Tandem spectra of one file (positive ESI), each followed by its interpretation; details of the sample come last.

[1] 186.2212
strong (>30%): 186.2211 [C12H28N+ (precursor)] 130.1588 [C8H20N+ (loss of C4H8)] 57.0700 [C4H9+]
medium (5-30%): 74.0967 [C4H12N+] 41.0389 [C3H5+]
weak (<5%): 128.1426 [C8H18N+ (loss of C4H10)] 72.0808 [C4H10N+] 168.8691 110.9764 79.9431
What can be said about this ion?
The ion is C12H28N+. Class: Organonitrogen compounds.

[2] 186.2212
strong (>30%): 186.2205 [C12H28N+ (precursor)] 130.1591 [C8H20N+ (loss of C4H8)] 57.0699 [C4H9+]
medium (5-30%): 74.0963 [C4H12N+] 41.0392 [C3H5+] 128.1431 [C8H18N+ (loss of C4H10)] 138.9781
weak (<5%): 72.0792 124.9633 44.0496 [C2H6N+] 101.9651
Identity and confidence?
The ion is C12H28N+.

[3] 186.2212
strong (>30%): 186.2208 [C12H28N+ (precursor)] 130.1589 [C8H20N+ (loss of C4H8)]
medium (5-30%): 57.0701 [C4H9+] 41.0390 [C3H5+] 74.0968 [C4H12N+]
weak (<5%): 138.9783 124.9630 62.9833 68.9804 80.0558 135.9046
Annotation?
The ion is C12H28N+. Class: Organonitrogen compounds.

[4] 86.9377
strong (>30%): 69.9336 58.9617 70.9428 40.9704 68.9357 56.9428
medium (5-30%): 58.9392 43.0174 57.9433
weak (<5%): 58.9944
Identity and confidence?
Not annotated.

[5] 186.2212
strong (>30%): 186.2213 [C12H28N+ (precursor)] 130.1585 [C8H20N+ (loss of C4H8)]
medium (5-30%): 57.0701 [C4H9+] 74.0963 [C4H12N+] 41.0391 [C3H5+]
weak (<5%): 44.0501 [C2H6N+] 110.9724 124.9643 51.9394 60.9378 154.8895 158.1062 128.1430 [C8H18N+ (loss of C4H10)] 108.9707
Which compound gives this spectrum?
The ion is C12H28N+. Class: Organonitrogen compounds.

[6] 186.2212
strong (>30%): 186.2205 [C12H28N+ (precursor)] 130.1578 [C8H20N+ (loss of C4H8)] 57.0703 [C4H9+]
medium (5-30%): 74.0965 [C4H12N+] 41.0390 [C3H5+] 128.1419
weak (<5%): 138.9783 143.8783 124.9658 57.0342 70.9552
Identity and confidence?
The ion is C12H28N+. Class: Organonitrogen compounds.

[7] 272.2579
strong (>30%): 254.2462 [C16H32NO+ (loss of H2O)] 272.2574 [C16H34NO2+ (precursor)]
medium (5-30%): 100.0751 [C5H10NO+] 164.8725 57.0688 [C4H9+] 72.0812 [C4H10N+] 168.8682 43.0552
weak (<5%): 180.8601 104.0699 [C4H10NO2+] 118.0857
Identity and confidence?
The ion is C16H34NO2+.

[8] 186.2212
strong (>30%): 186.2206 [C12H28N+ (precursor)] 130.1586 [C8H20N+ (loss of C4H8)] 57.0699 [C4H9+]
medium (5-30%): 74.0968 [C4H12N+]
weak (<5%): 41.0391 [C3H5+] 93.0562 128.1416 72.0812 [C4H10N+] 81.9506 82.9612 111.9604 154.9598 109.9604 130.0625
Which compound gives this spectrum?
The ion is C12H28N+. Class: Organonitrogen compounds.

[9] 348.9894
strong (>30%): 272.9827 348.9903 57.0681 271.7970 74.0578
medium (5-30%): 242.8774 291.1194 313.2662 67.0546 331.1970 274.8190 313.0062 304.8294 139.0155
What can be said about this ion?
Unknown.

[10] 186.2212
strong (>30%): 186.2206 [C12H28N+ (precursor)] 130.1591 [C8H20N+ (loss of C4H8)] 57.0698 [C4H9+]
medium (5-30%): 74.0962 [C4H12N+] 41.0387 [C3H5+]
weak (<5%): 72.0802 [C4H10N+] 138.9792 142.9985 57.0337 96.0803
What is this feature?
The ion is C12H28N+. Class: Organonitrogen compounds.

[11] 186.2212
strong (>30%): 186.2210 [C12H28N+ (precursor)] 130.1581 [C8H20N+ (loss of C4H8)] 57.0702 [C4H9+]
medium (5-30%): 41.0392 [C3H5+] 74.0969 [C4H12N+]
weak (<5%): 96.9382 154.8887 124.9620 130.0657 69.0686 88.9796 110.9683 138.9797
What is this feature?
The ion is C12H28N+. Class: Organonitrogen compounds.

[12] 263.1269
strong (>30%): 55.0547 [C4H7+] 135.0442 [C8H7O2+] 83.0855 [C6H11+]
medium (5-30%): 57.0698 [C4H9+] 107.0483 [C7H7O+] 157.8752 109.0660 79.0544 [C6H7+] 101.0963 [C6H13O+] 77.0382 [C6H5+] 201.8605 129.0910 [C7H13O2+]
weak (<5%): 187.8604 91.0516
Annotation?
The ion is C15H19O4+.
Possible structures for C15H20O5 [M+H-H2O]+ (probability): 3-(4-carboxy-4-methylpentoxy)-4-methylbenzoic acid, Cc1ccc(C(=O)O)cc1OCCCC(C)(C)C(=O)O: 30%; other: 70%

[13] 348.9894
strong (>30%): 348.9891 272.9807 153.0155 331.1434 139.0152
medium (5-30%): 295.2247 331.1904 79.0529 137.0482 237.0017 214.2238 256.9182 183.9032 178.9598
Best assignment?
No confident match or formula.

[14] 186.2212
strong (>30%): 186.2209 [C12H28N+ (precursor)] 57.0705 [C4H9+] 130.1588 [C8H20N+ (loss of C4H8)]
medium (5-30%): 74.0963 [C4H12N+] 41.0392 [C3H5+]
weak (<5%): 72.0804 [C4H10N+] 110.9695 86.0977 81.9513 105.0711 103.9327 82.9562 44.0496 128.1481
Identity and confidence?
The ion is C12H28N+.

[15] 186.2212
strong (>30%): 186.2206 [C12H28N+ (precursor)] 130.1585 [C8H20N+ (loss of C4H8)]
medium (5-30%): 57.0699 [C4H9+] 74.0970 [C4H12N+] 41.0396 138.9803
weak (<5%): 72.0804 [C4H10N+] 112.9443 93.0563 98.0666 55.0531 70.9803
What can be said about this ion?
The ion is C12H28N+.

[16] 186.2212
strong (>30%): 186.2210 [C12H28N+ (precursor)] 57.0700 [C4H9+] 130.1579 [C8H20N+ (loss of C4H8)]
medium (5-30%): 74.0971 [C4H12N+] 41.0385 [C3H5+] 51.9397
weak (<5%): 128.1416 43.0175 58.0653 [C3H8N+] 97.9361 72.0805 [C4H10N+] 71.0848 [C5H11+] 42.0327 110.9642
Annotation?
The ion is C12H28N+.

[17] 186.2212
strong (>30%): 186.2209 [C12H28N+ (precursor)] 57.0697 [C4H9+] 130.1582 [C8H20N+ (loss of C4H8)]
medium (5-30%): 74.0970 [C4H12N+] 41.0389 [C3H5+]
weak (<5%): 98.9599 84.9593 55.9347 75.0632 156.9618 128.1409 70.9581 112.9694
What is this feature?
The ion is C12H28N+. Class: Organonitrogen compounds.

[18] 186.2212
strong (>30%): 186.2206 [C12H28N+ (precursor)] 130.1586 [C8H20N+ (loss of C4H8)] 57.0701 [C4H9+]
medium (5-30%): 74.0965 [C4H12N+] 41.0391 [C3H5+] 138.9792
weak (<5%): 80.0499 98.0591 112.8974 72.0810 [C4H10N+] 81.9504 142.9376 113.9623 43.0173
Best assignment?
The ion is C12H28N+. Class: Organonitrogen compounds.

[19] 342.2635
strong (>30%): 85.0289 [C4H5O2+]
medium (5-30%): 342.2638 [C19H36NO4+ (precursor)] 283.1913 [C16H27O4+ (loss of C3H9N)] 60.0808 [C3H10N+] 157.0476 97.1004 [C7H13+] 307.1884
weak (<5%): 163.1473 [C12H19+] 181.1584 [C12H21O+] 211.0931 164.0705 69.0712
Identity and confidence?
CAR 12:1, C19H35NO4, [M+H]+; acylcarnitine by its class-specific fragments.

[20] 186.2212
strong (>30%): 186.2206 [C12H28N+ (precursor)] 57.0703 [C4H9+] 130.1591 [C8H20N+ (loss of C4H8)]
medium (5-30%): 74.0960 [C4H12N+] 41.0391 [C3H5+] 128.1438 [C8H18N+ (loss of C4H10)]
weak (<5%): 58.0649 [C3H8N+] 57.0327 110.9693 130.1359 44.0498 [C2H6N+] 104.9277 138.9774 71.0856 [C5H11+]
What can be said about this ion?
The ion is C12H28N+.

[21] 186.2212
strong (>30%): 186.2211 [C12H28N+ (precursor)] 130.1588 [C8H20N+ (loss of C4H8)] 57.0706 [C4H9+]
medium (5-30%): 74.0964 [C4H12N+] 41.0389 [C3H5+]
weak (<5%): 72.0805 [C4H10N+] 58.0746 97.9304 130.0480 112.0758 130.0635 44.0490
What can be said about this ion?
The ion is C12H28N+.

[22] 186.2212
strong (>30%): 186.2206 [C12H28N+ (precursor)] 130.1588 [C8H20N+ (loss of C4H8)] 57.0702 [C4H9+]
medium (5-30%): 74.0966 [C4H12N+] 41.0389 [C3H5+]
weak (<5%): 44.0502 [C2H6N+] 124.9636 40.9868 108.9691 67.0021 99.9425 84.9575 127.8818
Annotation?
The ion is C12H28N+.

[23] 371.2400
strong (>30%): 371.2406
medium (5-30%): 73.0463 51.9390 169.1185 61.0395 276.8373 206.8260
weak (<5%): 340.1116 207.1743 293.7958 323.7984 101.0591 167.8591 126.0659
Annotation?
No confident match or formula.

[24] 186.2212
strong (>30%): 186.2207 [C12H28N+ (precursor)] 130.1589 [C8H20N+ (loss of C4H8)] 57.0703 [C4H9+]
medium (5-30%): 74.0967 [C4H12N+] 41.0386 [C3H5+]
weak (<5%): 110.9697 125.9154 127.9441 96.9196 111.9627
Which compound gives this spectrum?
The ion is C12H28N+. Class: Organonitrogen compounds.

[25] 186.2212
strong (>30%): 186.2216 [C12H28N+ (precursor)] 57.0701 [C4H9+] 130.1590 [C8H20N+ (loss of C4H8)]
medium (5-30%): 41.0392 [C3H5+] 74.0968 [C4H12N+]
weak (<5%): 45.0137 124.9648 43.0540 [C3H7+] 138.9784 55.0555 72.9369 128.1404
Annotation?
The ion is C12H28N+. Class: Organonitrogen compounds.

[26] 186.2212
strong (>30%): 186.2209 [C12H28N+ (precursor)] 57.0701 [C4H9+] 130.1579 [C8H20N+ (loss of C4H8)] 41.0391 [C3H5+]
medium (5-30%): 74.0966 [C4H12N+] 138.9791
weak (<5%): 55.0549 [C4H7+] 54.9460 67.9349 128.1406 132.9036
Which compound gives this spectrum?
The ion is C12H28N+. Class: Organonitrogen compounds.

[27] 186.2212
strong (>30%): 186.2210 [C12H28N+ (precursor)] 130.1591 [C8H20N+ (loss of C4H8)] 57.0704 [C4H9+]
medium (5-30%): 41.0393 [C3H5+] 74.0966 [C4H12N+]
weak (<5%): 128.1437 [C8H18N+ (loss of C4H10)] 85.0754 126.8753 58.9600 81.9510 71.9298 113.9626 124.9577 96.9371
Which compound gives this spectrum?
The ion is C12H28N+.

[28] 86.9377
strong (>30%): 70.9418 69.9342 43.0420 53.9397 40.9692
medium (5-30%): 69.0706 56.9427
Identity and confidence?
Not annotated.

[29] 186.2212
strong (>30%): 186.2205 [C12H28N+ (precursor)] 130.1591 [C8H20N+ (loss of C4H8)] 57.0702 [C4H9+] 74.0959 [C4H12N+]
medium (5-30%): 41.0394 [C3H5+]
weak (<5%): 124.9639 154.9699 86.0954 [C5H12N+] 101.9387 56.9638 67.9342 130.0490
Identity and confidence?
The ion is C12H28N+. Class: Organonitrogen compounds.

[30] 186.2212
strong (>30%): 186.2210 [C12H28N+ (precursor)] 57.0702 [C4H9+] 130.1582 [C8H20N+ (loss of C4H8)]
medium (5-30%): 74.0967 [C4H12N+] 41.0392 [C3H5+]
weak (<5%): 51.9411 130.0715 70.0731 82.9590 124.9013 84.9606 109.9636 128.1437 [C8H18N+ (loss of C4H10)] 167.9015
Identity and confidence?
The ion is C12H28N+. Class: Organonitrogen compounds.

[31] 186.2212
strong (>30%): 186.2207 [C12H28N+ (precursor)] 130.1584 [C8H20N+ (loss of C4H8)] 57.0700 [C4H9+]
medium (5-30%): 41.0392 [C3H5+] 74.0967 [C4H12N+]
weak (<5%): 138.9815 106.9575 140.9115 135.9002 111.9030 109.9744 98.9707 40.9695
Annotation?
The ion is C12H28N+. Class: Organonitrogen compounds.

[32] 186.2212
strong (>30%): 186.2207 [C12H28N+ (precursor)] 130.1585 [C8H20N+ (loss of C4H8)] 57.0700 [C4H9+]
medium (5-30%): 74.0969 [C4H12N+] 41.0387 [C3H5+] 128.1414 72.0799 [C4H10N+]
weak (<5%): 109.9610 100.9563 154.8723 95.9157 70.0641 105.9554 142.0731
Which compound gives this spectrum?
The ion is C12H28N+. Class: Organonitrogen compounds.

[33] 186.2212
strong (>30%): 186.2210 [C12H28N+ (precursor)] 130.1579 [C8H20N+ (loss of C4H8)] 57.0701 [C4H9+]
medium (5-30%): 74.0967 [C4H12N+] 41.0389 [C3H5+] 138.9786
weak (<5%): 88.1117 [C5H14N+ (loss of C7H14)] 56.9432 58.9625 171.1023 81.9517 83.0471 124.9628
Identity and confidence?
The ion is C12H28N+. Class: Organonitrogen compounds.

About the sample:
Organism: Homo sapiens
MS platform: 6545 Q-TOF LC/MS
Data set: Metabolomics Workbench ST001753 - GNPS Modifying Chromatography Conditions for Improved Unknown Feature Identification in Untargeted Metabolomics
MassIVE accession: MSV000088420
